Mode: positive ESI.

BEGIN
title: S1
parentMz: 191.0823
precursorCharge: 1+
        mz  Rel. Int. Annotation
  131.0611        999 C8H7N2+ (piece *Cc1nc2ccccc2[nH]1)
  145.0781        824
  173.0705        636 C10H9N2O+ (H2O lost)
  132.0673        160
  146.0775        137
  191.0832        136 precursor
  133.0757        135 C8H9N2+ (piece *Cc1nc2ccccc2[nH]1)
  161.0721        126 C9H9N2O+ (CH2O lost)
  104.0494        112 C7H6N+ (C3H5NO2 lost)
  161.1111        110
   96.0828         78
  189.1624         74
  108.0763         66
  175.0738         66
  128.0516         65
  119.0600         62 C7H7N2+ (piece *c1nc2ccccc2[nH]1)
   92.0444         59
   93.0526         58
  161.0278         58
  173.0981         58
  112.0799         57
  121.0067         55
END
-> C10H10N2O2, seen as [M+H]+; assigned to Procodazole, O=C(O)CCc1nc2ccccc2[nH]1. Class: Benzimidazoles. tR 0.8 min.
Ranked candidates for C10H10N2O2 [M+H]+: 96% Procodazole, O=C(O)CCc1nc2ccccc2[nH]1 | 4% other

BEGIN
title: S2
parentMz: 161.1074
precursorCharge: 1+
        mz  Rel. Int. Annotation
  132.0674        999
  131.0586        467 C8H7N2+ (C2H6 lost)
  161.1092        265 precursor
  133.0712        229
  145.0770        184 C9H9N2+ (CH4 lost)
  104.0442        172
   48.0639         95
  131.0779         86
  132.1200         45
END
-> C10H13N2+; most likely C10H12N2 as [M+H]+. No structure assigned. tR 2.0 min.
Ranked candidates for C10H12N2 [M+H]+: 38% 2-propyl-1H-benzimidazole, CCCc1nc2ccccc2[nH]1 | 62% other

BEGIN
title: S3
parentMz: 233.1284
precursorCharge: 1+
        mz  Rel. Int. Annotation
  215.1194        999 C13H15N2O+ (H2O lost)
  187.1229        869 C12H15N2+ (CH2O2 lost)
  132.0686        534
  131.0616        198  C8H7N2+
  173.0698        167 C10H9N2O+ (C3H8O lost)
  133.0750        140  C8H9N2+
  145.0742        128 C9H9N2+ (C4H8O2 lost)
  217.1109        107
  233.1271        103 precursor
  188.1257        102
  172.1058         99
  173.1064         97 C11H13N2+ (C2H4O2 lost)
  159.0929         96 C10H11N2+ (C3H6O2 lost)
  158.0948         81 C11H12N+ (C2H5NO2 lost)
  216.1256         81
  174.0784         77
  171.0913         74 C11H11N2+ (C2H6O2 lost)
   77.9382         73
  105.0712         73    C8H9+
  132.9585         73
  133.1053         73
  147.0625         73
END
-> C13H17N2O2+; most likely C13H16N2O2 as [M+H]+. No structure assigned. Class: Benzimidazoles. tR 2.7 min.
Ranked candidates for C13H16N2O2 [M+H]+: 29% Pirmagrel, O=C(O)CCCCCc1cccc2cncn12 | 6% 4-(1H-benzimidazol-2-yl)-3,3-dimethylbutanoic acid, CC(C)(CC(=O)O)Cc1nc2ccccc2[nH]1 | 6% 6-(1H-benzimidazol-2-yl)hexanoic acid, O=C(O)CCCCCc1nc2ccccc2[nH]1 | 59% other

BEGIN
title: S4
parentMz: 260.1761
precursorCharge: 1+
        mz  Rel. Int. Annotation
  243.1504        999 C15H19N2O+ (NH3 lost)
  215.1559        456 C14H19N2+ (CH3NO lost)
  260.1766        262 precursor
  244.1517        221
  132.0671        213
  145.0773        174  C9H9N2+
  131.0602        107  C8H7N2+
  133.0741         58
  146.0815         47
  173.1058         43 C11H13N2+ (C4H9NO lost)
  159.0917         41 C10H11N2+
  216.1546         30
END
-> C15H22N3O+; most likely C15H21N3O as [M+H]+. No structure assigned. tR 3.0 min.
Ranked candidates for C15H21N3O [M+H]+: 18% NC(=O)CCCCCCCc1nc2ccccc2[nH]1 (in silico) | 82% other

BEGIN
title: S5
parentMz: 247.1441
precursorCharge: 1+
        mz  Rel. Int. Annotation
  229.1359        999 C14H17N2O+ (H2O lost)
  201.1409        885 C13H17N2+ (CH2O2 lost)
  132.0682        673
  247.1456        340 precursor
  131.0610        304  C8H7N2+
  145.0767        231  C9H9N2+
  133.0738        185
  146.0802        143
  172.0998        101
  202.1435         82
  230.1396         82
  187.1270         72
  171.0984         67
  159.0896         65
  160.1087         65
  173.1095         58
  158.0853         49
  183.0945         43
  211.1253         42 C14H15N2+ (2 H2O lost)
   50.9775         41
  105.9353         40
  174.0838         40
END
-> Composition C14H19N2O2+; not identified further. Class: Benzimidazoles. tR 3.1 min.

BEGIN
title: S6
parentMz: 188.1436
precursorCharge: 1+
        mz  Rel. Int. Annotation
  188.1451        999 precursor
  160.1127        140 C11H14N+ (C2H4 lost)
  186.1278         41
  161.1152         20
  132.0803         15 C9H10N+ (C4H8 lost)
  147.1041         14
  145.0876         13
  144.0802          9 C10H10N+ (C3H8 lost)
  119.0848          9 C9H11+ (C4H7N lost)
  146.0977          8 C10H12N+ (C3H6 lost)
  130.0674          7
  172.1132          7 C12H14N+ (CH4 lost)
  158.0953          6 C11H12N+ (C2H6 lost)
  173.1185          6
  159.1017          5
  160.1664          5
END
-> C13H18N+; most likely C13H17N as [M+H]+. No structure assigned. tR 3.3 min.
Ranked candidates for C13H17N [M+H]+: 13% 9-methyl-2,3,5,6,7,8-hexahydro-1H-cyclopenta[b]quinoline, Cc1c2c(nc3c1CCC3)CCCC2 | 13% 1,2,3,4,5,6,7,8-octahydroacridine, c1c2c(nc3c1CCCC3)CCCC2 | 5% 7-methyl-1-azatricyclo[7.3.1.05,13]trideca-5,7,9(13)-triene, Cc1cc2c3c(c1)CCCN3CCC2 | 69% other

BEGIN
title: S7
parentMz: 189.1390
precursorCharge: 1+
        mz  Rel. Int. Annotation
  132.0687        999
  189.1400        858
  131.0603        286 C8H7N2+ (C4H10 lost)
  145.0770        252 C9H9N2+ (C3H8 lost)
  133.0716        102
  146.0841         99
  119.0591         70 C7H7N2+ (C5H10 lost)
  134.0770         50
  104.0485         31
  147.0917         30
  186.0987         30
END
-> C12H17N2+; most likely C12H16N2 as [M+H]+. No structure assigned. tR 3.4 min.
Ranked candidates for C12H16N2 [M+H]+: 30% 2-pentyl-1H-benzimidazole, CCCCCc1nc2ccccc2[nH]1 | 6% 2-(3-methylbutyl)-1H-benzimidazole, CC(C)CCc1nc2ccccc2[nH]1 | 64% other

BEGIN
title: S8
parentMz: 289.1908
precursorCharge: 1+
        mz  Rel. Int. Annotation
  271.1826        999 C17H23N2O+ (H2O lost)
  132.0681        700
  289.1911        530 precursor
  243.1881        461 C16H23N2+ (CH2O2 lost)
  145.0768        375  C9H9N2+
  272.1833        231
  146.0860        139
  187.1217        127 C12H15N2+
  273.1787        106
  131.0600        103  C8H7N2+
  132.0887         88
   56.0059         84
  109.0982         84
  173.1091         82 C11H13N2+
  242.0584         79
  274.1346         79
  133.0757         76  C8H9N2+
  185.1044         76
  270.1874         76
  185.1693         75
  229.1681         73 C15H21N2+ (C2H4O2 lost)
  271.1350         73
END
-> C17H25N2O2+; most likely C17H24N2O2 as [M+H]+. No structure assigned. tR 4.0 min.
Ranked candidates for C17H24N2O2 [M+H]+: 19% O=C(O)CCCCCCCCCc1nc2ccccc2[nH]1 (in silico) | 81% other

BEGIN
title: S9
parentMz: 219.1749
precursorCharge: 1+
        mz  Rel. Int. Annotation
  219.1751        999 precursor
  203.1447        925 C14H19O+ (CH4 lost)
  133.1011        300 C10H13+ (C5H10O lost)
  161.1331        178 C12H17+ (C3H6O lost)
  187.1107        175
  121.1017        169 C9H13+ (C6H10O lost)
  161.0998        165
  175.1473        161 C13H19+ (C2H4O lost)
  204.1497        159
  147.1168        155 C11H15+ (C4H8O lost)
  119.0839        150   C9H11+
  131.0849        126 C10H11+ (C5H12O lost)
  188.1196        123
  145.1017        116 C11H13+ (C4H10O lost)
  128.0619        107
  105.0689         90    C8H9+
  189.1249         80
  135.0776         63
  155.0846         62
  173.0954         59
  146.0779         57
  147.0813         56 C10H11O+ (C5H12 lost)
END
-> Composition C15H23O+; not identified further. Class: Benzene and substituted derivatives. tR 4.3 min.

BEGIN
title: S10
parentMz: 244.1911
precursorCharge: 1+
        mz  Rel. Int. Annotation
  180.1759        999 C12H22N+ (CH2O2 + H2O lost)
  163.1487        947 C12H19+ (CH7NO3 lost)
  121.1020        378   C9H13+
  198.1832        299 C12H24NO+ (CH2O2 lost)
  107.0838        292   C8H11+
  124.1112        277  C8H14N+
  226.1788        238 C13H24NO2+ (H2O lost)
  181.1569        232 C12H21O+ (CH5NO2 lost)
  135.1195        231
   95.0834        216
  131.0843        197  C10H11+
  173.1333        196 C13H17+ (H9NO3 lost)
  208.1712        151 C13H22NO+ (2 H2O lost)
  164.1502        145
  156.1768        144
  181.1735        138
  114.0909        135 C6H12NO+
  139.1131        135  C9H15O+
  125.0980        128  C8H13O+
  227.1609        117
  100.0757        115 C5H10NO+
  209.1541        114 C13H21O2+ (H2O + NH3 lost)
END
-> C13H26NO3+; most likely C13H25NO3 as [M+H]+. No structure assigned. tR 5.1 min.
Ranked candidates for C13H25NO3 [M+H]+: 18% 13-amino-13-oxotridecanoic acid, NC(=O)CCCCCCCCCCCC(=O)O (in silico) | 3% 12-(methylamino)-12-oxododecanoic acid, CNC(=O)CCCCCCCCCCC(=O)O | 79% other

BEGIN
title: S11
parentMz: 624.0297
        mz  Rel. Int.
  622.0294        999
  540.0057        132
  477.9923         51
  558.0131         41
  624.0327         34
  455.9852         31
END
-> Not annotated. tR 5.2 min.

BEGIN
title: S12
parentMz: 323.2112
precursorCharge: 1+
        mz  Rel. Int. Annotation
  323.2119        999 precursor
  267.1494        175 C17H19N2O+ (C4H8 lost)
  293.1653         57 C19H21N2O+ (C2H6 lost)
  238.1117         51
  251.1191         47 C16H15N2O+ (C5H12 lost)
  307.1782         43 C20H23N2O+ (CH4 lost)
  268.1508         41
  266.1407         37
  252.1244         33
  294.1757         24
  265.1324         20 C17H17N2O+ (C4H10 lost)
  239.1153         20
  308.1958         20
  268.1929         20
  237.1039         15 C15H13N2O+ (C6H14 lost)
  225.0989         15
  280.1504         14
  211.0859         13 C13H11N2O+
   75.0512         13
  269.1557         12
  306.9777         12
  189.0700         12
END
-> C21H27N2O+; most likely C21H26N2O as [M+H]+. No structure assigned. tR 5.3 min.
Ranked candidates for C21H26N2O [M+H]+: 48% 4-(1H-benzimidazol-2-yl)-2,6-ditert-butylphenol, CC(C)(C)c1cc(-c2nc3ccccc3[nH]2)cc(C(C)(C)C)c1O | 4% 2-(1H-benzimidazol-2-yl)-4,6-ditert-butylphenol, CC(C)(C)c1cc(-c2nc3ccccc3[nH]2)c(O)c(C(C)(C)C)c1 | 48% other

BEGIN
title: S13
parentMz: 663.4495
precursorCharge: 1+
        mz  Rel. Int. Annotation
  495.2692        999 C30H40O4P+
  607.3885        509 C38H56O4P+ (C4H8 lost)
  551.3291        479 C34H48O4P+
  496.2740        344
  552.3292        311
  608.3912        284
  439.2020        233 C26H32O4P+
  622.0327        193
  430.8980        148
  440.2021        133
  553.3476        120
  609.3867        106
  384.1378        105
  497.2798        104
  186.9966         96
  383.1463         79
  251.0480         75
  268.9971         72
  373.9696         71
  214.9722         67
  266.8948         67
  440.2688         67
END
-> [M+H]+ of C42H63O4P. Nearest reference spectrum Tris(2,4-di-tert-butylphenyl)phosphate, CC(C)(C)c1ccc(OP(=O)(Oc2ccc(C(C)(C)C)cc2C(C)(C)C)Oc2ccc(C(C)(C)C)cc2C(C)(C)C)c(C(C)(C)C)c1; the fit is partial, so an isomer is as likely. Class: Organic acids and derivatives > Organic phosphoric acids and derivatives. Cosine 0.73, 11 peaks. tR 9.4 min.

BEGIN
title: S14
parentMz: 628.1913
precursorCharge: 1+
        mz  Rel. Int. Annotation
  355.0716        999 C8H19O15+
  223.0645        540
  299.0639        400
  356.0728        323
  266.9996        319 C7H7O11+
  285.0115        273
  281.0536        273
  371.1040        253
  225.0477        241
  207.0342        187
  359.0292        186
  357.0689        185
  282.0530        144
  341.0190        143 C6H13O16+
  429.0914        139
  286.0115        118
  372.1042        105
  297.0857         87
  149.0472         86
  224.0665         82
  226.0441         81
  360.0310         77
END
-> Precursor ion composition C27H34NO16+; no structure assigned. tR 9.8 min.

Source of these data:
MS platform: impact
Preparation in this study: Sea surface water extracted on C18 or carbon solid phase; aerosol collected as sea spray; injections of 5-20 uL; reversed-phase LC on Bruker maXis Impact QTOF.
Method: injection 20 uL
Material: sea surface water
Extract: carbon solid-phase filter
Project: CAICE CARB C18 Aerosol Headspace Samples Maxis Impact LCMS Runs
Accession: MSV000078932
